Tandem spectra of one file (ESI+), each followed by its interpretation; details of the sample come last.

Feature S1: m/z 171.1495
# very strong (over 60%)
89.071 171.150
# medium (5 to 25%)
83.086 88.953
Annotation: Fragments: 89.071 C3H9N2O+, 83.086 C6H11+. C9H19N2O+; most likely C9H18N2O as [M+H]+. No structure assigned. Eluted at 568 s.
Candidates for C9H18N2O [M+H]+, with the chance of each: 2-amino-N-cyclohexylpropanamide, CC(N)C(=O)NC1CCCCC1 8%; 2-(methylamino)-N-(1-methylcyclopentyl)acetamide, CNCC(=O)NC1(C)CCCC1 4%; 1-Cyclohexyl-3-ethylurea, CCNC(=O)NC1CCCCC1 4%; not listed 84%

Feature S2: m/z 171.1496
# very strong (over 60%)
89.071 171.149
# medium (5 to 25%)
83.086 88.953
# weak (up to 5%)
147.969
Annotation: C9H19N2O+; most likely C9H18N2O as [M+H]+. No structure assigned. Eluted at 574 s.
Candidates for C9H18N2O [M+H]+, with the chance of each: 2-amino-N-cyclohexylpropanamide, CC(N)C(=O)NC1CCCCC1 8%; 2-(methylamino)-N-(1-methylcyclopentyl)acetamide, CNCC(=O)NC1(C)CCCC1 4%; 1-Cyclohexyl-3-ethylurea, CCNC(=O)NC1CCCCC1 4%; not listed 84%

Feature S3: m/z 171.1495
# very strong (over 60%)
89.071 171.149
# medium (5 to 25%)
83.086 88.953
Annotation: Assigned ions: 89.071 C3H9N2O+, 83.086 C6H11+. C9H19N2O+; most likely C9H18N2O as [M+H]+. No structure assigned. Eluted at 584 s.
Candidates for C9H18N2O [M+H]+, with the chance of each: 2-amino-N-cyclohexylpropanamide, CC(N)C(=O)NC1CCCCC1 8%; 2-(methylamino)-N-(1-methylcyclopentyl)acetamide, CNCC(=O)NC1(C)CCCC1 4%; 1-Cyclohexyl-3-ethylurea, CCNC(=O)NC1CCCCC1 4%; not listed 84%

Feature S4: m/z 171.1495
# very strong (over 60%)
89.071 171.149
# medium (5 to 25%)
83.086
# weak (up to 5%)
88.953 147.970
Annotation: C9H19N2O+; most likely C9H18N2O as [M+H]+. No structure assigned. Eluted at 590 s.
Candidates for C9H18N2O [M+H]+, with the chance of each: 2-amino-N-cyclohexylpropanamide, CC(N)C(=O)NC1CCCCC1 8%; 2-(methylamino)-N-(1-methylcyclopentyl)acetamide, CNCC(=O)NC1(C)CCCC1 4%; 1-Cyclohexyl-3-ethylurea, CCNC(=O)NC1CCCCC1 4%; not listed 84%

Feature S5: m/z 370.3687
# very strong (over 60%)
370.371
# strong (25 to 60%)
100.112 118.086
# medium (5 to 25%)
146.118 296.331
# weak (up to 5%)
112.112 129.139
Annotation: Unknown. Eluted at 602 s.

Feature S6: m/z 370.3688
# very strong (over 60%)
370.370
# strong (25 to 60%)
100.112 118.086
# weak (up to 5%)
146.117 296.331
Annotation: Main product ions: 296.331 C20H42N+, 146.117 C7H16NO2+, 118.086 C5H12NO2+, 100.112 C6H14N+. Ion formula probably C23H48NO2+. Eluted at 607 s.
Candidates for C23H48NO2 [M]+, with the chance of each: 1-carboxyethyl-dimethyl-octadecylazanium, CCCCCCCCCCCCCCCCCC[N+](C)(C)C(C)C(=O)O 18%; (2-methoxy-2-oxoethyl)-dimethyl-octadecylazanium, CCCCCCCCCCCCCCCCCC[N+](C)(C)CC(=O)OC 5%; not listed 77%

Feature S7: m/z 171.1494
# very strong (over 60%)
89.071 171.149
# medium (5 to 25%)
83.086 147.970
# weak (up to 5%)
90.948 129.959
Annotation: Fragment formulas: 89.071 C3H9N2O+, 83.086 C6H11+. C9H19N2O+; most likely C9H18N2O as [M+H]+. No structure assigned. Eluted at 607 s.
Candidates for C9H18N2O [M+H]+, with the chance of each: 2-amino-N-cyclohexylpropanamide, CC(N)C(=O)NC1CCCCC1 8%; 2-(methylamino)-N-(1-methylcyclopentyl)acetamide, CNCC(=O)NC1(C)CCCC1 4%; 1-Cyclohexyl-3-ethylurea, CCNC(=O)NC1CCCCC1 4%; not listed 84%

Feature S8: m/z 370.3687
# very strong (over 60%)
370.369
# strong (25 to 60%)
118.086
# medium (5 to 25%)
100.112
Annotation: Assigned ions: 118.086 C5H12NO2+, 100.112 C6H14N+. Ion formula C23H48NO2+; adduct and structure open. Eluted at 612 s.

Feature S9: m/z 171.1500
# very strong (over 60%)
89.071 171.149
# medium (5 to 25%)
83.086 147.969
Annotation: Assigned ions: 89.071 C3H9N2O+, 83.086 C6H11+. C9H19N2O+; most likely C9H18N2O as [M+H]+. No structure assigned. Eluted at 614 s.
Candidates for C9H18N2O [M+H]+, with the chance of each: 2-amino-N-cyclohexylpropanamide, CC(N)C(=O)NC1CCCCC1 8%; 2-(methylamino)-N-(1-methylcyclopentyl)acetamide, CNCC(=O)NC1(C)CCCC1 4%; 1-Cyclohexyl-3-ethylurea, CCNC(=O)NC1CCCCC1 4%; not listed 84%

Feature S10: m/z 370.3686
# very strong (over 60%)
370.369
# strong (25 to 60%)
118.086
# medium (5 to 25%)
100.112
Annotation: Fragments: 118.086 C5H12NO2+, 100.112 C6H14N+. Ion formula C23H48NO2+; adduct and structure open. Eluted at 618 s.

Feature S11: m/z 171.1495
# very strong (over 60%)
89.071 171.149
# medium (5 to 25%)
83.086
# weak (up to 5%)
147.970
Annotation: Main product ions: 89.071 C3H9N2O+, 83.086 C6H11+. C9H19N2O+; most likely C9H18N2O as [M+H]+. No structure assigned. Eluted at 628 s.
Candidates for C9H18N2O [M+H]+, with the chance of each: 2-amino-N-cyclohexylpropanamide, CC(N)C(=O)NC1CCCCC1 8%; 2-(methylamino)-N-(1-methylcyclopentyl)acetamide, CNCC(=O)NC1(C)CCCC1 4%; 1-Cyclohexyl-3-ethylurea, CCNC(=O)NC1CCCCC1 4%; not listed 84%

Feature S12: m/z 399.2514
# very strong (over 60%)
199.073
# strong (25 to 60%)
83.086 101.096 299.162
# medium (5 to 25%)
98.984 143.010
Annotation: Fragments: 299.162 C12H28O6P+, 199.073 C6H16O5P+, 101.096 C6H13O+. Tri(butoxyethyl)phosphate, C18H39O7P, [M+H]+, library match (level 2). SMILES CCCCOCCOP(=O)(OCCOCCCC)OCCOCCCC. Eluted at 630 s.

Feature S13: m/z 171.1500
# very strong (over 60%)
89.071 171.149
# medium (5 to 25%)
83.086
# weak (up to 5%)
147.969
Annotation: Fragments: 89.071 C3H9N2O+, 83.086 C6H11+. C9H19N2O+; most likely C9H18N2O as [M+H]+. No structure assigned. Eluted at 634 s.
Candidates for C9H18N2O [M+H]+, with the chance of each: 2-amino-N-cyclohexylpropanamide, CC(N)C(=O)NC1CCCCC1 8%; 2-(methylamino)-N-(1-methylcyclopentyl)acetamide, CNCC(=O)NC1(C)CCCC1 4%; 1-Cyclohexyl-3-ethylurea, CCNC(=O)NC1CCCCC1 4%; not listed 84%

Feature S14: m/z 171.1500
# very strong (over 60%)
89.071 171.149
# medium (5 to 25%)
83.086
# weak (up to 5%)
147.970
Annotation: Fragment formulas: 89.071 C3H9N2O+, 83.086 C6H11+. C9H19N2O+; most likely C9H18N2O as [M+H]+. No structure assigned. Eluted at 641 s.

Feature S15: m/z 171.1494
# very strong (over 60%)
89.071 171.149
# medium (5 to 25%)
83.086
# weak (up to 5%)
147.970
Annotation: Fragment formulas: 89.071 C3H9N2O+, 83.086 C6H11+. C9H19N2O+; most likely C9H18N2O as [M+H]+. No structure assigned. Eluted at 646 s.
Candidates for C9H18N2O [M+H]+, with the chance of each: 2-amino-N-cyclohexylpropanamide, CC(N)C(=O)NC1CCCCC1 8%; 2-(methylamino)-N-(1-methylcyclopentyl)acetamide, CNCC(=O)NC1(C)CCCC1 4%; 1-Cyclohexyl-3-ethylurea, CCNC(=O)NC1CCCCC1 4%; not listed 84%

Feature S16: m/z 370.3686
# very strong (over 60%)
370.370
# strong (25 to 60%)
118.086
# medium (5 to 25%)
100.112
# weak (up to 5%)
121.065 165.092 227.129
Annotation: Assigned ions: 118.086 C5H12NO2+, 100.112 C6H14N+. Ion formula C23H48NO2+; adduct and structure open. Eluted at 650 s.

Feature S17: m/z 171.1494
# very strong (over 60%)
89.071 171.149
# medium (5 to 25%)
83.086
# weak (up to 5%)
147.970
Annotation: Assigned ions: 89.071 C3H9N2O+, 83.086 C6H11+. C9H19N2O+; most likely C9H18N2O as [M+H]+. No structure assigned. Eluted at 651 s.
Candidates for C9H18N2O [M+H]+, with the chance of each: 2-amino-N-cyclohexylpropanamide, CC(N)C(=O)NC1CCCCC1 8%; 2-(methylamino)-N-(1-methylcyclopentyl)acetamide, CNCC(=O)NC1(C)CCCC1 4%; 1-Cyclohexyl-3-ethylurea, CCNC(=O)NC1CCCCC1 4%; not listed 84%

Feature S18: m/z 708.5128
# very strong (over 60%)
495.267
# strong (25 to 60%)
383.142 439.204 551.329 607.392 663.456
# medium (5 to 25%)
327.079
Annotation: No confident match or formula. Eluted at 654 s.

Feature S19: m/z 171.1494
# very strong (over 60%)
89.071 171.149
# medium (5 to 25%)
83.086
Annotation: Assigned ions: 89.071 C3H9N2O+, 83.086 C6H11+. C9H19N2O+; most likely C9H18N2O as [M+H]+. No structure assigned. Eluted at 657 s.
Candidates for C9H18N2O [M+H]+, with the chance of each: 2-amino-N-cyclohexylpropanamide, CC(N)C(=O)NC1CCCCC1 8%; 2-(methylamino)-N-(1-methylcyclopentyl)acetamide, CNCC(=O)NC1(C)CCCC1 4%; 1-Cyclohexyl-3-ethylurea, CCNC(=O)NC1CCCCC1 4%; not listed 84%

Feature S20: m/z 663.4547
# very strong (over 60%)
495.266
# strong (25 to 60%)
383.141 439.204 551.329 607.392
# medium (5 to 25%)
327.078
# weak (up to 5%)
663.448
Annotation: Losses: C4H8 (butene) to 607.392. Tris(2,4-di-tert-butylphenyl)phosphate, C42H63O4P, [M+H]+, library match (level 2). SMILES CC(C)(C)c1ccc(OP(=O)(Oc2ccc(C(C)(C)C)cc2C(C)(C)C)Oc2ccc(C(C)(C)C)cc2C(C)(C)C)c(C(C)(C)C)c1. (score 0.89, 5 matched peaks). Eluted at 661 s.

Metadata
MS platform: Q Exactive
Study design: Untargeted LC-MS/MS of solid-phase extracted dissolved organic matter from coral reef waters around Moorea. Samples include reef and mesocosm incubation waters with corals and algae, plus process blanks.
Run type: blank
Title: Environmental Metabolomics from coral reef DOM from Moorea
